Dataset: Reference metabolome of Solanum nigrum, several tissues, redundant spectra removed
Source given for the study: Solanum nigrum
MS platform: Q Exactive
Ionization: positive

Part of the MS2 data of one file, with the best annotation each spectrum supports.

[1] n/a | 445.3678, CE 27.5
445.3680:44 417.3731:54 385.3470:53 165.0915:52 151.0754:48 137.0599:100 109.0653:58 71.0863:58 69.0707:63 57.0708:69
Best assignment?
The ion is C29H49O3+. Likely class: Prenol lipids. (p = 0.96).
Ranked candidates for C29H48O3 [M+H]+: Cc1c(OC=O)cc2c(c1C)OC(C)(CCCC(C)CCCC(C)CCCC(C)C)CC2 0.08 | Cc1cc2c(c(C)c1OC=O)CCC(C)(CCCC(C)CCCC(C)CCCC(C)C)O2 0.05 | CC(=O)Oc1cc(C)c2c(c1)CCC(C)(CCCC(C)CCCC(C)CCCC(C)C)O2 0.04 | Cc1c(C)c2c(c(C=O)c1O)CCC(C)(CCCC(C)CCCC(C)CCCC(C)C)O2 0.04 | not listed 0.79
Peak assignments: m/z 445.3680 precursor | m/z 417.3731 C28H49O2+ | m/z 385.3470 C27H45O+ | m/z 165.0915 C10H13O2+ | m/z 151.0754 C9H11O2+ | m/z 137.0599 C8H9O2+ | m/z 109.0653 C7H9O+ | m/z 71.0863 C5H11+ | m/z 69.0707 C5H9+ | m/z 57.0708 C4H9+

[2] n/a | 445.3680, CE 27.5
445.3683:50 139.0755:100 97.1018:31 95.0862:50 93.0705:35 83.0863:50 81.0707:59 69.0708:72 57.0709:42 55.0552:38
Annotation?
The ion is C29H49O3+. (p = 0.98).
Ranked candidates for C29H48O3 [M+H]+: Cc1c(C)c2c(c(C=O)c1O)CCC(C)(CCCC(C)CCCC(C)CCCC(C)C)O2 0.08 | CC(=CCC1=C(C)C(=O)C2(C)OC2(C)C1=O)CCCC(C)CCCC(C)CCCC(C)C 0.04 | not listed 0.88
Peak assignments: m/z 445.3683 precursor | m/z 139.0755 C8H11O2+ | m/z 97.1018 C7H13+ | m/z 95.0862 C7H11+ | m/z 93.0705 C7H9+ | m/z 83.0863 C6H11+ | m/z 81.0707 C6H9+ | m/z 69.0708 C5H9+ | m/z 57.0709 C4H9+ | m/z 55.0552 C4H7+

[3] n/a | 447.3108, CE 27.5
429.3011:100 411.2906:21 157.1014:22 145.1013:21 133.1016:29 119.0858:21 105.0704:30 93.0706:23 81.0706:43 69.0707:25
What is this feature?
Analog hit: cholic acid | CC(CCC(=O)O)C1CCC2C3C(O)CC4CC(O)CCC4(C)C3CC(O)C12C | [M+H-H2O]+ | delta +56.0262 | +C3H4O. 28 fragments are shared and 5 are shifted. That gives C27H43O5+. The scaffold is a hypothesis.
Peak assignments: m/z 429.3011 C27H41O4+ | m/z 411.2906 C27H39O3+ | m/z 157.1014 C12H13+ | m/z 145.1013 C11H13+ | m/z 133.1016 C10H13+ | m/z 119.0858 C9H11+ | m/z 105.0704 C8H9+ | m/z 93.0706 C7H9+ | m/z 81.0706 C6H9+ | m/z 69.0707 C5H9+
